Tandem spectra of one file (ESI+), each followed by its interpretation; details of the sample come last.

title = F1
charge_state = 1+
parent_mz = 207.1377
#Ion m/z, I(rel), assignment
55.0546, 42, C4H7+
69.0703, 32, 
71.0496, 40, 
81.0702, 68, C6H9+
91.0541, 179, C7H7+
93.0699, 162, C7H9+
95.0853, 35, 
99.0439, 73, C5H7O2+
101.0595, 38, 
105.0699, 133, C8H9+
107.0490, 33, 
107.0855, 126, C8H11+
109.1014, 38, 
119.0492, 130, C8H7O+ (C5H12O lost)
119.0861, 247, C9H11+ (C4H8O2 lost)
129.0697, 39, 
133.1012, 138, C10H13+ (C3H6O2 lost)
136.0525, 30, 
145.1010, 44, C11H13+ (C2H6O2 lost)
147.0437, 127, 
147.0801, 77, C10H11O+ (C3H8O lost)
147.1167, 999, C11H15+ (C2H4O2 lost)
149.0596, 51, C9H9O2+ (C4H10 lost)
151.0754, 76, C9H11O2+ (C4H8 lost)
161.0962, 129, C11H13O+ (C2H6O lost)
161.1327, 273, C12H17+ (CH2O2 lost)
164.0470, 154, 
165.0905, 30, 
171.1170, 73, C13H15+ (2 H2O lost)
175.0388, 51, 
179.0705, 167, 
179.1053, 37, 
189.1274, 163, C13H17O+ (H2O lost)
189.1635, 49, 
192.0428, 32, 
207.1366, 258, precursor
END
The ion is C13H19O2+. RT 4.6 min.

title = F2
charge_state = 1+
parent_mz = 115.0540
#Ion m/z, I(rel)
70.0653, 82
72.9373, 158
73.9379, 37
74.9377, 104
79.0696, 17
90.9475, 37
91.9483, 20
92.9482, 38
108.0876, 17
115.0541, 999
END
No confident match or formula. RT 4.6 min.

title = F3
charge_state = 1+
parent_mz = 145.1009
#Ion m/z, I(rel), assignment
67.0545, 8, C5H7+ (C6H6 lost)
91.0542, 56, C7H7+ (C4H6 lost)
103.0541, 11, C8H7+ (C3H6 lost)
105.0698, 117, C8H9+ (C3H4 lost)
115.0539, 13, C9H7+ (C2H6 lost)
116.0623, 8, 
117.0698, 174, C9H9+ (C2H4 lost)
118.0731, 8, 
121.9659, 10, 
122.0190, 10, 
128.0617, 8, 
129.0700, 30, C10H9+ (CH4 lost)
130.0779, 89, C10H10+•
131.0811, 5, 
143.0856, 40, 
145.1011, 999, precursor
END
The ion is C11H13+. RT 4.5 min.

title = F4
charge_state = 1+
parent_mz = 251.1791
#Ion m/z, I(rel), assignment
63.9450, 22, 
67.0547, 33, 
81.0701, 42, C6H9+
95.0856, 29, 
143.9605, 26, 
145.1010, 25, 
155.0859, 27, 
167.0852, 29, 
169.1006, 31, 
181.1009, 135, C14H13+ (C5H10 lost)
195.1169, 999, C15H15+ (C4H8 lost)
196.1209, 41, 
209.1316, 215, C16H17+ (C3H6 lost)
221.1326, 38, 
221.9151, 28, 
223.1494, 202, 
236.1547, 65, 
251.1798, 988, precursor
END
The ion is C19H23+. RT 4.6 min.

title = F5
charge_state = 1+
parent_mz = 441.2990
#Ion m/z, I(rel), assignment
67.0544, 38, 
81.0700, 276, C6H9+
83.0859, 55, C6H11+
93.0699, 132, C7H9+
95.0857, 256, C7H11+
105.0699, 115, C8H9+
107.0856, 256, C8H11+
109.1009, 150, C8H13+
119.0854, 162, C9H11+
121.1010, 364, C9H13+
131.0854, 42, C10H11+
133.1010, 233, C10H13+
135.1167, 171, C10H15+
145.1006, 50, C11H13+
147.1173, 134, C11H15+
149.1325, 153, C11H17+
157.1015, 41, C12H13+
159.1166, 140, C12H15+
161.1326, 200, C12H17+
163.1482, 999, C12H19+
164.1515, 58, 
173.1325, 238, C13H17+
175.1480, 426, C13H19+
177.0540, 50, C10H9O3+
177.1270, 43, C12H17O+
177.1634, 47, C13H21+
185.1328, 56, C14H17+
187.1481, 122, C14H19+
189.1640, 75, C14H21+
191.1429, 195, C13H19O+
199.1494, 46, 
205.1579, 39, 
215.1449, 40, 
219.1381, 160, C14H19O2+
233.1535, 65, C15H21O2+
441.2999, 207, precursor
END
Likely formula C28H40O4 ([M+H]+, ion C28H41O4+). RT 4.6 min.

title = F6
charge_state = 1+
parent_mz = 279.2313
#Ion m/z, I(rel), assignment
55.0547, 84, C4H7+
57.0703, 44, C4H9+
67.0546, 658, C5H7+
69.0702, 100, C5H9+
71.0858, 39, 
79.0543, 142, C6H7+
81.0700, 999, C6H9+
85.0650, 36, 
85.1012, 124, C6H13+
91.0543, 43, C7H7+
93.0698, 162, C7H9+
95.0855, 740, C7H11+
97.0649, 47, C6H9O+
97.1010, 37, 
99.0805, 51, C6H11O+
105.0700, 43, C8H9+
107.0856, 170, C8H11+
109.1011, 426, C8H13+
113.0960, 110, C7H13O+
119.0854, 43, C9H11+
121.1012, 180, C9H13+
123.1167, 259, C9H15+
131.0857, 51, C10H11+
133.1012, 107, C10H13+
135.1167, 167, C10H15+
137.1328, 150, C10H17+
147.1167, 80, C11H15+
149.1327, 97, C11H17+
151.1116, 40, 
151.1485, 52, C11H19+
159.1162, 84, 
163.1480, 76, C12H19+
165.1274, 37, 
173.1325, 85, 
261.2202, 170, C18H29O+ (H2O lost)
279.2314, 807, precursor
END
The ion is C18H31O2+. Likely class: Fatty Acyls. RT 4.6 min.

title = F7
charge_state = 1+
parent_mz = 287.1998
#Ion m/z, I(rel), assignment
67.0549, 17, C5H7+
69.0702, 20, C5H9+
81.0699, 60, C6H9+
85.0647, 72, C5H9O+
91.0546, 18, C7H7+
93.0701, 21, C7H9+
95.0853, 73, C7H11+
99.0802, 18, C6H11O+
105.0699, 36, C8H9+
107.0857, 24, C8H11+
109.1009, 61, C8H13+
118.9576, 17, 
119.0853, 20, C9H11+
131.0857, 29, C10H11+
133.1011, 28, C10H13+
135.1166, 27, C10H15+
143.0859, 36, C11H11+
145.1014, 29, C11H13+
147.1167, 34, C11H15+
157.1007, 30, C12H13+
159.0805, 18, C11H11O+
159.1169, 73, C12H15+
163.1117, 17, C11H15O+
171.1171, 71, C13H15+
183.1177, 18, C14H15+
185.1327, 105, C14H17+
199.1479, 35, C15H19+ (C4H8O2 lost)
201.1635, 19, C15H21+ (C4H6O2 lost)
211.1485, 30, C16H19+ (C3H8O2 lost)
213.1270, 133, C15H17O+ (C4H10O lost)
227.1789, 22, C17H23+ (C2H4O2 lost)
228.7817, 20, 
241.1947, 131, C18H25+ (CH2O2 lost)
251.1793, 90, C19H23+ (2 H2O lost)
269.1896, 127, C19H25O+ (H2O lost)
287.2001, 999, precursor
END
The ion is C19H27O2+. RT 4.6 min.

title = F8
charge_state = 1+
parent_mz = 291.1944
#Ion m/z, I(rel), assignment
67.0545, 146, C5H7+
71.0859, 55, C5H11+
79.0543, 59, C6H7+
81.0701, 163, C6H9+
91.0542, 64, C7H7+
93.0700, 281, C7H9+
95.0855, 202, C7H11+
97.0647, 206, C6H9O+
105.0698, 180, C8H9+
107.0488, 69, C7H7O+
107.0854, 195, C8H11+
109.1011, 71, C8H13+
111.0806, 66, C7H11O+
119.0856, 170, C9H11+
121.0648, 56, C8H9O+
121.1011, 177, C9H13+
123.0805, 86, C8H11O+
131.0857, 57, C10H11+
133.1011, 80, C10H13+
135.0806, 63, C9H11O+
139.0754, 199, C8H11O2+
145.1010, 88, C11H13+
147.0800, 78, C10H11O+
147.1165, 161, C11H15+
149.0961, 200, C10H13O+
157.1007, 147, C12H13+
161.0959, 136, C11H13O+
161.1325, 68, C12H17+
165.0907, 61, C10H13O2+
166.0857, 287, 
171.1168, 62, C13H15+
175.1120, 158, C12H15O+
189.1276, 63, C13H17O+
227.1438, 88, C16H19O+ (C2H8O2 lost)
273.1839, 326, C18H25O2+ (H2O lost)
291.1948, 999, precursor
END
The ion is C18H27O3+. RT 4.6 min.

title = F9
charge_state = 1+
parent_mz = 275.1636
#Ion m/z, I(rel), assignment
69.0702, 31, 
81.0701, 32, C6H9+
91.0542, 17, C7H7+
93.0698, 18, C7H9+
95.0856, 53, C7H11+
97.0647, 55, 
105.0699, 45, C8H9+
107.0492, 98, C7H7O+
107.0855, 19, C8H11+
109.0649, 35, 
109.1011, 85, C8H13+
119.0853, 37, C9H11+
121.0646, 43, C8H9O+
131.0851, 40, C10H11+
133.0644, 110, C9H9O+
133.1014, 43, C10H13+
135.1163, 15, 
145.1012, 49, C11H13+
147.0805, 350, C10H11O+
147.1170, 33, C11H15+
149.0960, 30, C10H13O+
159.0805, 85, C11H11O+
159.1168, 34, C12H15+
161.0964, 43, C11H13O+
161.1322, 15, C12H17+
169.1018, 32, C13H13+
171.1165, 35, C13H15+
173.0960, 164, C12H13O+
173.1319, 17, C13H17+
176.1189, 14, 
187.1119, 34, C13H15O+ (C4H8O2 lost)
201.1268, 36, C14H17O+ (C3H6O2 lost)
211.1482, 36, C16H19+ (CH2O2 + H2O lost)
229.1586, 285, C16H21O+ (CH2O2 lost)
257.1900, 43, 
275.1639, 999, precursor
END
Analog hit: 7-hydroxy-1,4a-dimethyl-9-oxo-7-propan-2-yl-2,3,4,4b,5,6,10,10a-octahydrophenanthrene-1-carboxylic acid | CC(C)C1(O)C=C2C(=O)CC3C(C)(C(=O)O)CCCC3(C)C2CC1 | [M+H-H2O]+ | delta -42.0470 | -C3H6. (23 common, 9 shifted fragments) That gives C17H23O3+. The link is tentative. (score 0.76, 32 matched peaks). RT 4.6 min.

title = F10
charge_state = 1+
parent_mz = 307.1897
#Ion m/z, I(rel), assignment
55.0547, 122, C4H7+
69.0702, 136, C5H9+
71.0858, 582, C5H11+
79.0544, 182, C6H7+
81.0701, 280, C6H9+
83.0856, 150, C6H11+
91.0542, 81, C7H7+
93.0699, 172, C7H9+
95.0491, 131, C6H7O+
95.0855, 285, C7H11+
97.0647, 302, C6H9O+
99.0804, 514, C6H11O+
105.0697, 180, C8H9+
107.0489, 173, C7H7O+
107.0853, 150, C8H11+
109.1012, 118, C8H13+
111.0443, 121, C6H7O2+
111.0801, 132, C7H11O+
121.0648, 163, C8H9O+
121.1013, 169, C9H13+
123.0802, 71, C8H11O+
123.1170, 68, C9H15+
125.0597, 79, C7H9O2+
131.0856, 154, C10H11+
145.1016, 191, C11H13+
151.0753, 129, C9H11O2+
151.1119, 144, C10H15O+
163.1118, 336, C11H15O+
173.0959, 170, C12H13O+
177.1274, 381, C12H17O+
191.1065, 289, C12H15O2+
209.1172, 271, C12H17O3+ (C6H10O lost)
243.1747, 159, C17H23O+ (CH2O2 + H2O lost)
271.1700, 292, C18H23O2+ (2 H2O lost)
289.1788, 530, C18H25O3+ (H2O lost)
307.1893, 999, precursor
END
The ion is C18H27O4+. RT 4.5 min.

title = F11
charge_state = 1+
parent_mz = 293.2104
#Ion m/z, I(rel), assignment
55.0547, 322, C4H7+
67.0546, 401, C5H7+
69.0702, 459, C5H9+
79.0545, 314, C6H7+
81.0699, 770, C6H9+
83.0857, 346, C6H11+
91.0543, 274, C7H7+
93.0697, 647, C7H9+
95.0492, 716, C6H7O+
95.0855, 920, C7H11+
97.1012, 299, C7H13+
105.0700, 299, C8H9+
107.0856, 333, C8H11+
108.0810, 178, 
109.1010, 490, C8H13+
119.0855, 352, C9H11+
121.1009, 344, C9H13+
123.0801, 158, C8H11O+
131.0855, 170, C10H11+
133.1014, 178, C10H13+
137.0963, 425, C9H13O+
145.1012, 369, C11H13+
147.1166, 307, C11H15+
149.0959, 163, C10H13O+
151.1117, 999, C10H15O+
159.1170, 366, C12H15+
163.1119, 395, C11H15O+
168.1019, 764, 
177.1273, 170, C12H17O+
183.1170, 433, 
185.1318, 158, 
197.1331, 167, C15H17+ (C3H12O3 lost)
211.1476, 166, C16H19+ (C2H10O3 lost)
237.1638, 310, 
247.2058, 156, C17H27O+ (CH2O2 lost)
275.2014, 883, C18H27O2+ (H2O lost)
END
The ion is C18H29O3+. RT 4.5 min.

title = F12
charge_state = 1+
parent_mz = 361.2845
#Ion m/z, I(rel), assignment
67.0545, 295, C5H7+
69.0701, 94, C5H9+
70.0654, 84, C4H8N+
72.0810, 939, C4H10N+
81.0700, 299, C6H9+
91.0542, 57, C7H7+
95.0855, 72, C7H11+
109.1013, 116, C8H13+
119.0854, 61, C9H11+
123.1169, 106, C9H15+
129.0698, 68, C10H9+
135.0801, 73, C9H11O+
143.0854, 69, C11H11+
147.0804, 219, C10H11O+
149.0964, 53, C10H13O+
151.0753, 144, C9H11O2+
157.1012, 62, C12H13+
161.0959, 76, C11H13O+
163.0753, 212, C10H11O2+
171.1167, 54, C13H15+
175.0757, 215, C11H11O2+
175.1114, 109, C12H15O+
185.0965, 98, C13H13O+
185.1329, 75, C14H17+
189.1277, 60, C13H17O+
194.1175, 58, C11H16NO2+
199.1118, 57, 
203.1059, 90, C13H15O2+
227.1805, 91, C17H23+
245.1900, 203, C17H25O+
255.1745, 141, 
273.1844, 217, C18H25O2+ (C4H12N2 lost)
290.2108, 191, C18H28NO2+ (C4H9N lost)
344.2584, 772, C22H34NO2+ (NH3 lost)
345.2622, 95, 
361.2850, 999, precursor
END
The ion is C22H37N2O2+. RT 4.6 min.

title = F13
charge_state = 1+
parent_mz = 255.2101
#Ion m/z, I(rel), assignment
67.0546, 17, C5H7+
69.0702, 14, C5H9+
81.0700, 53, C6H9+
83.0855, 14, C6H11+
91.0541, 15, C7H7+
93.0700, 24, C7H9+
95.0855, 56, C7H11+
105.0699, 77, C8H9+
107.0852, 36, C8H11+
109.1009, 33, C8H13+
119.0854, 32, C9H11+
121.1012, 22, C9H13+
131.0855, 50, C10H11+
133.1014, 38, C10H13+
135.1169, 19, C10H15+
143.0857, 30, C11H11+
145.1013, 99, C11H13+
147.1168, 89, C11H15+
149.1324, 21, C11H17+
157.1013, 46, C12H13+ (C7H14 lost)
159.1169, 153, C12H15+ (C7H12 lost)
161.1324, 54, C12H17+ (C7H10 lost)
171.1165, 40, C13H15+ (C6H12 lost)
173.1325, 101, C13H17+ (C6H10 lost)
181.1015, 14, 
185.1321, 49, C14H17+ (C5H10 lost)
187.1479, 18, C14H19+ (C5H8 lost)
195.1165, 18, 
199.1483, 86, C15H19+ (C4H8 lost)
211.1482, 16, C16H19+ (C3H8 lost)
213.1637, 34, C16H21+ (C3H6 lost)
227.1798, 14, C17H23+ (C2H4 lost)
237.1638, 46, 
239.1793, 20, C18H23+ (CH4 lost)
240.1821, 28, 
255.2104, 999, precursor
END
The ion is C19H27+. Likely class: Steroids and steroid derivatives. RT 4.5 min.
Candidates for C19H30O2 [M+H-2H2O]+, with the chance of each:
  CC12C=CCC1C1C(O)CC3CC(O)CCC3(C)C1CC2 10%
  something else 90%

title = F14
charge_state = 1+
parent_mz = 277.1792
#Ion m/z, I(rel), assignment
67.0545, 65, C5H7+
69.0702, 39, C5H9+
79.0544, 59, C6H7+
81.0701, 80, C6H9+
83.0855, 34, C6H11+
93.0698, 128, C7H9+
95.0854, 128, C7H11+
97.0647, 132, C6H9O+
105.0697, 77, C8H9+
107.0492, 42, C7H7O+
107.0854, 118, C8H11+
109.0647, 291, C7H9O+
109.1013, 59, C8H13+
111.0804, 74, C7H11O+
119.0854, 55, C9H11+
121.0644, 54, C8H9O+
121.1011, 426, C9H13+
123.0804, 535, C8H11O+
131.0854, 77, C10H11+
133.1012, 48, C10H13+
135.0805, 34, C9H11O+
135.1168, 143, C10H15+
139.1116, 125, C9H15O+
147.1170, 64, C11H15+
149.0960, 65, C10H13O+
149.1324, 52, C11H17+
157.1013, 53, C12H13+
161.1327, 38, C12H17+
167.1065, 77, C10H15O2+
171.1166, 41, C13H15+
173.1325, 109, C13H17+
213.1638, 242, C16H21+ (CH2O2 + H2O lost)
231.1743, 667, C16H23O+ (CH2O2 lost)
232.1776, 43, 
259.1690, 42, C17H23O2+ (H2O lost)
277.1794, 999, precursor
END
The ion is C17H25O3+. RT 4.6 min.
Candidates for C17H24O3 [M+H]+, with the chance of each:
  13-Keto-8(14)-Podocarpen-18-oic acid, CC1(C(=O)O)CCCC2(C)C3CCC(=O)C=C3CCC12 35%
  something else 65%

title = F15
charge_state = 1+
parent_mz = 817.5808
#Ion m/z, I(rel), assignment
69.0703, 23, 
81.0699, 25, 
90.0564, 26, 
91.9133, 34, 
135.1171, 32, 
147.1170, 45, C11H15+
159.1169, 159, C12H15+
161.1324, 130, C12H17+
173.1320, 52, C13H17+
193.1239, 35, 
199.1483, 32, 
241.1951, 60, C18H25+
337.2531, 140, C24H33O+
355.2631, 999, C24H35O2+
356.2670, 54, 
373.2738, 388, C24H37O3+
605.8799, 30, 
685.1906, 30, 
767.5816, 34, 
END
The ion is C48H81O10+. Likely class: Steroids and steroid derivatives. RT 4.5 min.
Candidates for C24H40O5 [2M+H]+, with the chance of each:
  Muricholic acid, CC(CCC(=O)O)C1CCC2C3C(O)C(O)C4CC(O)CCC4(C)C3CCC12C 30%
  something else 70%

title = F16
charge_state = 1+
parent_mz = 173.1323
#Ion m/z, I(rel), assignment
67.0545, 21, C5H7+
79.0542, 13, 
81.0700, 30, C6H9+ (C7H8 lost)
91.0541, 21, C7H7+ (C6H10 lost)
93.0699, 24, C7H9+ (C6H8 lost)
95.0855, 7, 
105.0699, 41, C8H9+ (C5H8 lost)
107.0856, 8, 
117.0698, 97, C9H9+ (C4H8 lost)
119.0854, 40, C9H11+ (C4H6 lost)
129.0697, 20, C10H9+ (C3H8 lost)
131.0855, 352, C10H11+ (C3H6 lost)
132.0883, 13, 
143.0856, 28, C11H11+ (C2H6 lost)
144.0937, 23, 
145.1012, 201, C11H13+ (C2H4 lost)
158.1091, 127, C12H14+•
171.1167, 8, 
173.1325, 999, precursor
END
The ion is C13H17+. RT 4.5 min.

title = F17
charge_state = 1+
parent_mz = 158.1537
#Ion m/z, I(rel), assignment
57.0703, 112, C4H9+
91.0542, 9, 
102.0913, 434, C5H12NO+ (C4H8 lost)
103.0947, 11, 
116.1070, 13, 
117.0699, 18, 
131.0856, 35, 
158.1540, 999, precursor
END
Likely formula C9H19NO ([M+H]+, ion C9H20NO+). RT 4.6 min.

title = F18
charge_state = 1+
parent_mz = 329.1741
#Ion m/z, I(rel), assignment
81.0702, 29, C6H9+
91.9099, 20, 
95.0853, 24, C7H11+
107.0855, 26, C8H11+
119.0853, 22, C9H11+
143.0847, 20, C11H11+
145.1011, 334, C11H13+
147.1161, 21, C11H15+
159.1169, 28, C12H15+
161.0596, 38, C10H9O2+
175.0753, 47, C11H11O2+
187.0756, 22, C12H11O2+
201.0909, 488, C13H13O2+
202.0942, 42, 
204.1767, 20, 
213.0911, 78, C14H13O2+
225.1309, 21, 
227.1070, 87, C15H15O2+
236.1558, 77, C18H20+•
241.1585, 82, C17H21O+ (C3H4O3 lost)
251.1793, 120, C19H23+ (CH2O4 lost)
265.1595, 29, C19H21O+ (CH2O2 + H2O lost)
283.1692, 151, C19H23O2+ (CH2O2 lost)
311.1621, 89, 
329.1740, 999, precursor
END
The ion is C20H25O4+. Likely class: Prenol lipids. RT 4.5 min.

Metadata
Organism or sample type: Mus musculus
MS platform: Q Exactive
Material: feces
Treatment: vehicle (borate-buffered saline)
Strain: C57BL/6N
Setting: chronic disruption of rhythms
Latitude and longitude as deposited: 40.10 N, 107.25 W
Method: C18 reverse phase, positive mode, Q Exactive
Social defeat: SD
Time: day 48
Title: ONR Primary - Stool
Tags: GNPS, stool, sleep, metabolomics
